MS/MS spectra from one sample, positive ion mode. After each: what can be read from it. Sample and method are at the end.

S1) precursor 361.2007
• [329.1745,999] (C20H25O4+ (CH4O lost))
• [287.1639,500] (C18H23O3+ (C3H6O2 lost))
• [269.1534,476] (C18H21O2+ (C3H8O3 lost))
• [361.2004,400] (precursor)
• [311.1639,294] (C20H23O3+ (CH6O2 lost))
• [283.1690,111] (C19H23O2+ (C2H6O3 lost))
• [273.1119,103] (C16H17O4+ (C5H12O lost))
• [293.1533,103] (C20H21O2+ (CH8O3 lost))
• [265.1587,94] (C19H21O+ (C2H8O4 lost))
• [149.0597,78] (C9H9O2+)
• [231.1014,77] (C14H15O3+)
• [145.1012,75] (C11H13+)
• [191.0702,62] (C11H11O3+)
• [223.1481,57] (C17H19+)
• [227.1065,54] (C15H15O2+)
• [119.0857,46] (C9H11+)
• [243.1378,44] (C16H19O2+)
• [157.1012,39]
What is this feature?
Composition C21H29O5+; not identified further. RT = 8.6 min

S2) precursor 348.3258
• [348.3280,999] (precursor)
• [91.0547,435] (C7H7+)
• [256.2634,258] (C16H34NO+ (C7H8 lost))
• [312.3254,63]
• [119.0857,24] (C9H11+)
• [240.2686,20] (C16H34N+)
• [136.1121,19] (C9H14N+)
• [84.0813,13]
What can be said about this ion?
Composition C23H42NO+; not identified further. Likely class: Benzene and substituted derivatives. RT = 8.7 min

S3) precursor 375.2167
• [311.1641,999] (C20H23O3+ (C2H8O2 lost))
• [269.1535,669] (C18H21O2+)
• [343.1903,380] (C21H27O4+ (CH4O lost))
• [217.1223,358] (C14H17O2+)
• [157.1012,328] (C12H13+)
• [143.0703,234] (C7H11O3+)
• [115.0756,206] (C6H11O2+)
• [293.1535,190] (C20H21O2+ (C2H10O3 lost))
• [185.0961,186] (C13H13O+)
• [265.1586,178] (C19H21O+)
• [283.1688,153] (C19H23O2+ (C3H8O3 lost))
• [375.2147,146] (precursor)
• [145.1012,117] (C11H13+)
• [315.1950,104] (C20H27O3+ (C2H4O2 lost))
• [123.0443,71] (C7H7O2+)
• [119.0858,68] (C9H11+)
• [223.1479,67] (C17H19+)
• [131.0857,61] (C10H11+)
What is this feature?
Composition C22H31O5+; not identified further. RT = 8.6 min

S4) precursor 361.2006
• [361.2002,999] (precursor)
• [329.1743,990] (C20H25O4+ (CH4O lost))
• [269.1535,445] (C18H21O2+ (C3H8O3 lost))
• [287.1638,427] (C18H23O3+ (C3H6O2 lost))
• [311.1636,322] (C20H23O3+ (CH6O2 lost))
• [226.2163,294]
• [91.0547,244] (C7H7+)
• [145.1012,236] (C11H13+)
• [93.0704,232] (C7H9+)
• [131.0856,224] (C10H11+)
• [105.0702,220] (C8H9+)
• [81.0705,213] (C6H9+)
• [119.0857,212] (C9H11+)
• [79.0548,209] (C6H7+)
• [157.1012,204] (C12H13+)
• [95.0860,202] (C7H11+)
• [107.0858,184] (C8H11+)
• [133.1013,183] (C10H13+)
Identity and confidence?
Composition C21H29O5+; not identified further. RT = 8.9 min

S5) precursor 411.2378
• [181.1223,999] (C11H17O2+)
• [163.1117,289] (C11H15O+)
• [125.0599,184] (C7H9O2+)
• [329.1746,118] (C20H25O4+ (C2H10O3 lost))
• [361.2009,116] (C21H29O5+ (CH6O2 lost))
• [347.1852,80] (C20H27O5+ (C2H8O2 lost))
• [149.0598,69] (C9H9O2+)
• [143.0703,58] (C7H11O3+)
• [311.1641,46] (C20H23O3+)
• [287.1642,45]
• [157.1011,44] (C12H13+)
• [273.1117,43]
• [379.2116,40]
• [115.0756,38]
• [283.1688,38]
• [121.1014,37]
• [191.0701,36]
• [123.0806,34]
What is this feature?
Composition C22H35O7+; not identified further. RT = 8.8 min

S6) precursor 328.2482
• [158.1175,999] (C8H16NO2+)
• [176.1281,426] (C8H18NO3+)
• [328.2481,300] (precursor)
• [140.1070,289] (C8H14NO+)
• [310.2374,114] (C18H32NO3+ (H2O lost))
• [120.0810,87]
• [95.0860,52]
• [81.0705,49]
• [141.0910,47]
• [123.0806,46] (C8H11O+)
• [99.0808,44]
• [98.0968,31]
• [98.0604,30]
Which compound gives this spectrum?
C18H33NO4, [M+H]+: CC(C)CC1NC(=O)CCCCCCCC(C)OC(=O)CC1O or an isomer (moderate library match). RT = 8.8 min

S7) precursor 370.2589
• [131.0856,999] (C10H11+)
• [129.0700,816] (C10H9+)
• [171.1167,811] (C13H15+)
• [145.1012,712] (C11H13+)
• [155.0855,665] (C12H11+)
• [117.0701,644] (C9H9+)
• [169.1011,623] (C13H13+)
• [91.0547,573] (C7H7+)
• [211.1480,571]
• [143.0855,561] (C11H11+)
• [157.1011,558] (C12H13+)
• [105.0702,503] (C8H9+)
• [119.0857,503] (C9H11+)
• [173.0961,469] (C12H13O+)
• [79.0548,411] (C6H7+)
• [93.0704,405] (C7H9+)
• [141.0698,383] (C11H9+)
• [81.0705,370] (C6H9+)
What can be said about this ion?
Ion C20H36NO5+, likely [M+NH4]+ of C20H32O5; structure open. RT = 8.9 min

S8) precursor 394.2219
• [359.1852,999] (C21H27O5+ (H2O + NH3 lost))
• [377.1959,758] (C21H29O6+ (NH3 lost))
• [327.1591,701] (C20H23O4+ (CH9NO2 lost))
• [149.0598,471] (C9H9O2+)
• [285.1483,432] (C18H21O3+)
• [309.1487,355] (C20H21O3+ (CH11NO3 lost))
• [345.1696,338] (C20H25O5+ (CH7NO lost))
• [299.1640,261] (C19H23O3+ (C2H9NO3 lost))
• [83.0498,245] (C5H7O+)
• [281.1537,235] (C19H21O2+)
• [191.0703,229] (C11H11O3+)
• [267.1381,209] (C18H19O2+)
• [341.1747,207] (C21H25O4+ (2 H2O + NH3 lost))
• [243.1018,185]
• [179.1067,181] (C11H15O2+)
• [81.0705,172] (C6H9+)
• [261.1122,167] (C15H17O4+)
• [93.0704,167] (C7H9+)
Identity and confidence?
Ion C21H32NO6+, likely [M+NH4]+ of C21H28O6; structure open. RT = 9.1 min

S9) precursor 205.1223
• [205.1224,999] (precursor)
• [177.1275,347] (C12H17O+ (CO lost))
• [145.1013,310] (C11H13+ (C2H4O2 lost))
• [131.0857,236] (C10H11+ (C3H6O2 lost))
• [187.1119,228] (C13H15O+ (H2O lost))
• [159.1170,192] (C12H15+ (CH2O2 lost))
• [117.0702,173] (C9H9+ (C4H8O2 lost))
• [163.1118,140] (C11H15O+ (C2H2O lost))
• [145.0650,118] (C10H9O+ (C3H8O lost))
• [122.0729,118] (C8H10O+•)
• [91.0548,112] (C7H7+)
• [149.1326,108] (C11H17+ (C2O2 lost))
• [121.1015,103] (C9H13+ (C4H4O2 lost))
• [149.0599,100] (C9H9O2+ (C4H8 lost))
• [173.0962,92] (C12H13O+ (CH4O lost))
• [119.0858,90] (C9H11+ (C4H6O2 lost))
• [105.0703,84] (C8H9+)
• [107.0859,77] (C8H11+ (C5H6O2 lost))
What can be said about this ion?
Composition C13H17O2+; not identified further. RT = 9.0 min

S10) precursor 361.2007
• [329.1746,999] (C20H25O4+ (CH4O lost))
• [361.1996,835] (precursor)
• [287.1640,480] (C18H23O3+ (C3H6O2 lost))
• [269.1534,477] (C18H21O2+ (C3H8O3 lost))
• [311.1635,346] (C20H23O3+ (CH6O2 lost))
• [145.1012,179] (C11H13+)
• [157.1012,164] (C12H13+)
• [91.0547,163] (C7H7+)
• [81.0704,162] (C6H9+)
• [119.0857,161] (C9H11+)
• [131.0857,159] (C10H11+)
• [283.1689,155] (C19H23O2+ (C2H6O3 lost))
• [273.1122,148] (C16H17O4+ (C5H12O lost))
• [105.0703,148] (C8H9+)
• [93.0704,144] (C7H9+)
• [143.0856,134] (C11H11+)
• [95.0860,125] (C7H11+)
• [231.1011,124] (C14H15O3+)
What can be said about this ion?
Composition C21H29O5+; not identified further. RT = 8.8 min

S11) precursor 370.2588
• [131.0856,999] (C10H11+)
• [109.0651,953] (C7H9O+)
• [145.1012,657] (C11H13+)
• [95.0860,651] (C7H11+)
• [129.0700,595] (C10H9+)
• [171.1166,563] (C13H15+)
• [105.0703,561] (C8H9+)
• [93.0704,555] (C7H9+)
• [117.0701,543] (C9H9+)
• [165.1274,515] (C11H17O+)
• [135.0805,510] (C9H11O+)
• [91.0547,509] (C7H7+)
• [107.0859,503] (C8H11+)
• [149.0961,499] (C10H13O+)
• [155.0855,498] (C12H11+)
• [119.0858,484] (C9H11+)
• [169.1011,477] (C13H13+)
• [95.0496,474] (C6H7O+)
Identity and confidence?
Composition C20H36NO5+; not identified further. RT = 9.0 min

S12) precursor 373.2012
• [309.1486,999] (C20H21O3+ (C2H8O2 lost))
• [299.1643,836] (C19H23O3+ (C3H6O2 lost))
• [373.2001,797] (precursor)
• [281.1536,699] (C19H21O2+ (C3H8O3 lost))
• [256.2270,690]
• [270.2424,595]
• [93.0704,559] (C7H9+)
• [267.1380,536] (C18H19O2+)
• [105.0703,506] (C8H9+)
• [81.0705,470] (C6H9+)
• [341.1748,461] (C21H25O4+ (CH4O lost))
• [239.1431,436] (C17H19O+)
• [109.0651,426] (C7H9O+)
• [131.0856,422] (C10H11+)
• [79.0549,406] (C6H7+)
• [117.0702,396] (C9H9+)
• [119.0858,382] (C9H11+)
• [199.1118,378] (C14H15O+)
Identity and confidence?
Composition C22H29O5+; not identified further. RT = 8.8 min

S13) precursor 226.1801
• [226.1801,999] (precursor)
• [180.1747,799] (C12H22N+ (CH2O2 lost))
• [163.1481,374] (C12H19+ (CH5NO2 lost))
• [81.0705,271] (C6H9+)
• [95.0860,252] (C7H11+)
• [83.0861,240] (C6H11+)
• [107.0859,204] (C8H11+)
• [208.1696,191] (C13H22NO+ (H2O lost))
• [121.1014,183] (C9H13+)
• [97.1017,162] (C7H13+)
• [93.0704,125] (C7H9+)
• [181.1587,120] (C12H21O+ (CH3NO lost))
• [198.1852,95] (C12H24NO+ (CO lost))
• [173.1326,93] (C13H17+ (2 H2O + NH3 lost))
• [124.1122,87] (C8H14N+)
• [97.0652,78] (C6H9O+)
• [111.0808,76] (C7H11O+)
• [79.0548,69] (C6H7+)
What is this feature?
Composition C13H24NO2+; not identified further. RT = 9.0 min.
Possible structures (probability): 13-amino-13-oxotridecanoic acid, NC(=O)CCCCCCCCCCCC(=O)O as [M+H-H2O]+ (in silico), p=0.09 | azacyclotetradecane-2,14-dione, O=C1CCCCCCCCCCCC(=O)N1 as [M+H]+, p=0.03 | 12-(methylamino)-12-oxododecanoic acid, CNC(=O)CCCCCCCCCCC(=O)O as [M+H-H2O]+, p=0.03 | something else, p=0.85

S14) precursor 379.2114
• [149.0597,999] (C9H9O2+)
• [293.1532,552] (C20H21O2+ (CH10O4 lost))
• [191.0702,491] (C11H11O3+)
• [361.2007,468] (C21H29O5+ (H2O lost))
• [273.1119,449]
• [311.1639,409] (C20H23O3+ (CH8O3 lost))
• [203.1065,385] (C13H15O2+)
• [265.1586,366] (C19H21O+)
• [255.1013,360]
• [269.1534,330] (C18H21O2+)
• [329.1742,330] (C20H25O4+ (CH6O2 lost))
• [287.1278,322]
• [221.1165,296] (C13H17O3+)
• [227.1068,284]
• [263.1276,280] (C15H19O4+)
• [223.1478,242]
• [119.0857,220] (C9H11+)
• [245.1171,199] (C15H17O3+)
Identity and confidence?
Composition C21H31O6+; not identified further. RT = 8.7 min

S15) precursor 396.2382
• [293.1532,999] (C20H21O2+)
• [361.2006,935] (C21H29O5+ (H2O + NH3 lost))
• [149.0596,837] (C9H9O2+)
• [311.1638,644] (C20H23O3+ (CH11NO3 lost))
• [379.2113,622] (C21H31O6+ (NH3 lost))
• [325.1795,540] (C21H25O3+ (H9NO3 lost))
• [191.0701,528] (C11H11O3+)
• [265.1586,452] (C19H21O+)
• [273.1118,438]
• [295.1537,395] (C16H23O5+)
• [287.1274,378]
• [329.1742,368] (C20H25O4+ (CH9NO2 lost))
• [255.1013,335]
• [343.1900,332] (C21H27O4+ (2 H2O + NH3 lost))
• [269.1532,311] (C18H21O2+)
• [203.1065,303] (C13H15O2+)
• [263.1274,283] (C15H19O4+)
• [119.0857,280] (C9H11+)
Annotation?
Ion C21H34NO6+, likely [M+NH4]+ of C21H30O6; structure open. RT = 8.7 min

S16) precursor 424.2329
• [193.0496,999] (C10H9O4+)
• [143.0703,198] (C7H11O3+)
• [115.0757,121] (C6H11O2+)
• [249.1120,88] (C14H17O4+)
• [357.1695,68] (C21H25O5+ (CH9NO2 lost))
• [325.1434,60] (C20H21O4+ (C2H13NO3 lost))
• [375.1805,60] (C21H27O6+ (CH7NO lost))
• [283.1328,49]
• [343.1541,49] (C20H23O5+ (C2H11NO2 lost))
• [229.1430,46] (C12H21O4+)
• [407.2066,42] (C22H31O7+ (NH3 lost))
• [347.1852,39]
• [189.0910,34]
• [297.1486,31]
Annotation?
Ion C22H34NO7+, likely [M+NH4]+ of C22H30O7; structure open. RT = 9.0 min

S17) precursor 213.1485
• [195.1380,999] (C12H19O2+ (H2O lost))
• [125.0599,280] (C7H9O2+ (C5H12O lost))
• [121.1014,272] (C9H13+ (C3H8O3 lost))
• [139.0754,224] (C8H11O2+ (C4H10O lost))
• [83.0861,209] (C6H11+)
• [213.1474,199] (precursor)
• [139.1117,170] (C9H15O+ (C3H6O2 lost))
• [93.0704,156] (C7H9+)
• [149.1325,140]
• [97.0652,135] (C6H9O+)
• [167.1431,121]
• [177.1272,118] (C12H17O+ (2 H2O lost))
• [111.0808,116] (C7H11O+)
• [107.0859,107] (C8H11+)
• [83.0134,98]
• [95.0860,94] (C7H11+)
• [127.0755,94] (C7H11O2+ (C5H10O lost))
• [81.0705,85] (C6H9+)
Annotation?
Level 3: related to the [M+H-H2O]+ ion of 3-hydroxylauric acid, CCCCCCCCCC(O)CC(=O)O, with +O -H2 (+13.9793 Da). Ion formula C12H21O3+. The formula is firmer than the structure. RT = 8.7 min

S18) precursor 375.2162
• [311.1641,999] (C20H23O3+ (C2H8O2 lost))
• [269.1535,681] (C18H21O2+)
• [343.1903,382] (C21H27O4+ (CH4O lost))
• [157.1012,340] (C12H13+)
• [217.1222,338] (C14H17O2+)
• [115.0756,240] (C6H11O2+)
• [143.0704,239] (C7H11O3+)
• [293.1536,196] (C20H21O2+ (C2H10O3 lost))
• [185.0961,190] (C13H13O+)
• [265.1587,183] (C19H21O+)
• [283.1693,175] (C19H23O2+ (C3H8O3 lost))
• [375.2149,139] (precursor)
• [145.1012,112] (C11H13+)
• [315.1955,112] (C20H27O3+ (C2H4O2 lost))
• [223.1479,73] (C17H19+)
• [131.0857,66] (C10H11+)
• [119.0858,66] (C9H11+)
• [170.1178,63]
What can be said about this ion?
Composition C22H31O5+; not identified further. RT = 8.7 min

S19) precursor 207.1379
• [85.0290,999] (C4H5O2+)
• [123.1170,622] (C9H15+ (C4H4O2 lost))
• [207.1380,188] (precursor)
• [147.1168,43] (C11H15+ (C2H4O2 lost))
• [81.0705,43] (C6H9+)
• [189.1275,38]
• [119.0858,31]
Annotation?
Composition C13H19O2+; not identified further. RT = 8.7 min.
Possible structures (probability): CC(O)=CC(=O)C1=C(C)C=CCC1(C)C as [M+H]+ (in silico), p=0.07 | CC(=O)CC(=O)C1=C(C)CC(O)CC1(C)C as [M+H-H2O]+, p=0.03 | something else, p=0.90

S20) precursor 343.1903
• [311.1640,999] (C20H23O3+ (CH4O lost))
• [269.1535,946] (C18H21O2+ (C3H6O2 lost))
• [240.2320,295]
• [343.1887,255] (precursor)
• [293.1533,216] (C20H21O2+ (CH6O2 lost))
• [265.1587,192] (C19H21O+ (C2H6O3 lost))
• [145.1012,94] (C11H13+)
• [157.1012,87] (C12H13+)
• [223.1481,81] (C17H19+)
• [283.1690,65] (C19H23O2+ (C2H4O2 lost))
• [243.1379,64] (C16H19O2+)
• [84.0814,63]
• [119.0858,61] (C9H11+)
• [247.1485,55] (C19H19+ (C2H8O4 lost))
• [149.0597,54] (C9H9O2+)
• [237.1640,53] (C18H21+)
• [183.1168,53] (C14H15+)
• [195.1168,48] (C15H15+)
What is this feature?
Tentative composition C21H27O4+. RT = 8.8 min

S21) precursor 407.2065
• [193.0496,999] (C10H9O4+)
• [115.0757,454] (C6H11O2+)
• [143.0704,395] (C7H11O3+)
• [407.2045,298] (precursor)
• [249.1117,105] (C14H17O4+)
• [343.1540,78] (C20H23O5+ (C2H8O2 lost))
• [189.0911,74] (C12H13O2+)
• [325.1439,73] (C20H21O4+ (C2H10O3 lost))
• [375.1808,67] (C21H27O6+ (CH4O lost))
• [283.1322,64]
• [231.1015,63] (C14H15O3+)
• [297.1481,59] (C19H21O3+)
• [315.1583,57] (C19H23O4+ (C3H8O3 lost))
• [301.1443,54] (C18H21O4+)
• [119.0859,52] (C9H11+)
• [93.0704,51] (C7H9+)
• [81.0705,51] (C6H9+)
• [357.1684,51]
What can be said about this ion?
Ion C22H31O7+, likely [M+H]+ of C22H30O7; structure open. RT = 9.0 min

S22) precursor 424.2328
• [193.0495,999] (C10H9O4+)
• [143.0703,210] (C7H11O3+)
• [115.0756,129] (C6H11O2+)
• [249.1120,91] (C14H17O4+)
• [325.1434,59] (C20H21O4+ (C2H13NO3 lost))
• [357.1696,57] (C21H25O5+ (CH9NO2 lost))
• [283.1328,49]
• [375.1807,41] (C21H27O6+ (CH7NO lost))
• [407.2066,36]
• [347.1850,36]
• [189.0910,32]
Identity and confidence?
Ion C22H34NO7+, likely [M+NH4]+ of C22H30O7; structure open. RT = 8.9 min

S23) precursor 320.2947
• [320.2964,999] (precursor)
• [91.0547,348] (C7H7+)
• [136.1122,241] (C9H14N+)
• [183.1744,94] (C12H23O+)
• [97.1016,83] (C7H13+)
• [212.2373,65] (C14H30N+)
• [83.0861,63] (C6H11+)
• [101.0602,57]
• [228.2322,55] (C14H30NO+ (C7H8 lost))
• [211.1328,44]
• [179.1068,43]
• [239.1272,36]
• [111.1171,35] (C8H15+)
• [133.1013,34] (C10H13+)
• [81.0704,31] (C6H9+)
• [158.1903,31] (C10H24N+)
• [135.0208,30]
• [109.1015,25] (C8H13+)
What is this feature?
Composition C21H38NO+; not identified further. Likely class: Benzene and substituted derivatives. RT = 8.8 min

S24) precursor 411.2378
• [181.1222,999] (C11H17O2+)
• [163.1116,293] (C11H15O+)
• [125.0598,192] (C7H9O2+)
• [361.2006,121] (C21H29O5+ (CH6O2 lost))
• [329.1743,118] (C20H25O4+ (C2H10O3 lost))
• [149.0597,84] (C9H9O2+)
• [143.0703,83] (C7H11O3+)
• [347.1847,74] (C20H27O5+ (C2H8O2 lost))
• [311.1640,71] (C20H23O3+)
• [157.1011,58] (C12H13+)
• [115.0756,57] (C6H11O2+)
• [283.1688,48] (C19H23O2+)
• [273.1116,48]
• [379.2113,42] (C21H31O6+ (CH4O lost))
• [191.0701,42] (C11H11O3+)
• [269.1533,42]
• [287.1637,41]
• [83.0497,38]
Best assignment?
Ion C22H35O7+, likely [M+H]+ of C22H34O7; structure open. RT = 8.6 min

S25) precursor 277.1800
• [137.0598,999] (C8H9O2+)
• [277.1797,220] (precursor)
• [81.0705,204] (C6H9+)
• [111.0444,147] (C6H7O2+)
• [217.1219,119] (C14H17O2+ (C3H8O lost))
• [149.0961,116] (C10H13O+)
• [109.0651,110] (C7H9O+)
• [161.0961,108] (C11H13O+)
• [93.0704,106] (C7H9+)
• [171.1169,103] (C13H15+)
• [121.1014,100] (C9H13+)
• [119.0857,100] (C9H11+)
• [175.1117,100] (C12H15O+)
• [231.1740,95] (C16H23O+ (CH2O2 lost))
• [95.0861,92] (C7H11+)
• [107.0859,92] (C8H11+)
• [133.1013,88] (C10H13+)
• [147.1167,87] (C11H15+)
Best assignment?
Composition C17H25O3+; not identified further. RT = 8.9 min

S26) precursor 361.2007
• [329.1744,999] (C20H25O4+ (CH4O lost))
• [287.1638,511] (C18H23O3+ (C3H6O2 lost))
• [269.1534,487] (C18H21O2+ (C3H8O3 lost))
• [361.2003,437] (precursor)
• [311.1638,300] (C20H23O3+ (CH6O2 lost))
• [283.1689,122] (C19H23O2+ (C2H6O3 lost))
• [293.1533,105] (C20H21O2+ (CH8O3 lost))
• [273.1119,102] (C16H17O4+ (C5H12O lost))
• [265.1587,96] (C19H21O+ (C2H8O4 lost))
• [231.1014,85] (C14H15O3+)
• [145.1012,84] (C11H13+)
• [149.0597,78] (C9H9O2+)
• [223.1480,63] (C17H19+)
• [191.0702,62] (C11H11O3+)
• [227.1066,59] (C15H15O2+)
• [157.1012,59] (C12H13+)
• [119.0857,57] (C9H11+)
• [243.1378,48] (C16H19O2+)
Which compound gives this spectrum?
Composition C21H29O5+; not identified further. RT = 8.7 min

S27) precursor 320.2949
• [320.2954,999] (precursor)
• [91.0547,378] (C7H7+)
• [135.0208,141]
• [212.2372,48] (C14H30N+)
• [228.2323,29] (C14H30NO+ (C7H8 lost))
• [184.2058,16] (C12H26N+)
• [284.2951,14]
What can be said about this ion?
Composition C21H38NO+; not identified further. Likely class: Benzene and substituted derivatives. RT = 9.1 min.
Possible structures for C21H38NO [M]+ (probability): benzyl-(2-hydroxydodecyl)-dimethylazanium, CCCCCCCCCCC(O)C[N+](C)(C)Cc1ccccc1, p=0.18 | benzyl-(12-hydroxydodecyl)-dimethylazanium, C[N+](C)(CCCCCCCCCCCCO)Cc1ccccc1, p=0.12 | benzyl-(11-hydroxydodecyl)-dimethylazanium, CC(O)CCCCCCCCCC[N+](C)(C)Cc1ccccc1, p=0.05 | something else, p=0.65

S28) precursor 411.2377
• [181.1222,999] (C11H17O2+)
• [163.1116,288] (C11H15O+)
• [125.0598,177] (C7H9O2+)
• [361.2006,114] (C21H29O5+ (CH6O2 lost))
• [329.1744,112] (C20H25O4+ (C2H10O3 lost))
• [347.1850,74] (C20H27O5+ (C2H8O2 lost))
• [149.0597,74] (C9H9O2+)
• [143.0702,60] (C7H11O3+)
• [311.1638,57] (C20H23O3+)
• [157.1011,47] (C12H13+)
• [115.0756,47] (C6H11O2+)
• [273.1117,46]
• [283.1690,42] (C19H23O2+)
• [379.2115,40]
• [287.1634,40]
• [191.0701,40]
• [121.1014,34]
• [269.1533,34]
Best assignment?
Ion C22H35O7+, likely [M+H]+ of C22H34O7; structure open. RT = 8.7 min

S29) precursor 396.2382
• [293.1532,999] (C20H21O2+)
• [149.0596,921] (C9H9O2+)
• [361.2006,918] (C21H29O5+ (H2O + NH3 lost))
• [311.1638,645] (C20H23O3+ (CH11NO3 lost))
• [379.2113,643] (C21H31O6+ (NH3 lost))
• [325.1795,542] (C21H25O3+ (H9NO3 lost))
• [191.0701,540] (C11H11O3+)
• [273.1118,463]
• [265.1586,454] (C19H21O+)
• [287.1277,388]
• [329.1743,382] (C20H25O4+ (CH9NO2 lost))
• [295.1537,362] (C16H23O5+)
• [255.1013,328]
• [343.1900,327] (C21H27O4+ (2 H2O + NH3 lost))
• [269.1532,317] (C18H21O2+)
• [203.1065,290] (C13H15O2+)
• [263.1275,286] (C15H19O4+)
• [221.1166,279] (C13H17O3+)
What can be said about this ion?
Ion C21H34NO6+, likely [M+NH4]+ of C21H30O6; structure open. RT = 8.6 min

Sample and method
Organism listed for the study: Lingulodinium
Instrument: Q Exactive
Study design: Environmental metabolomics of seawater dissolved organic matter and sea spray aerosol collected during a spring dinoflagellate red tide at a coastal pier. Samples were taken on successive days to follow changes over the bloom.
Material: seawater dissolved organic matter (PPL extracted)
Setting: coastal pier, red tide bloom
Method: positive mode
Data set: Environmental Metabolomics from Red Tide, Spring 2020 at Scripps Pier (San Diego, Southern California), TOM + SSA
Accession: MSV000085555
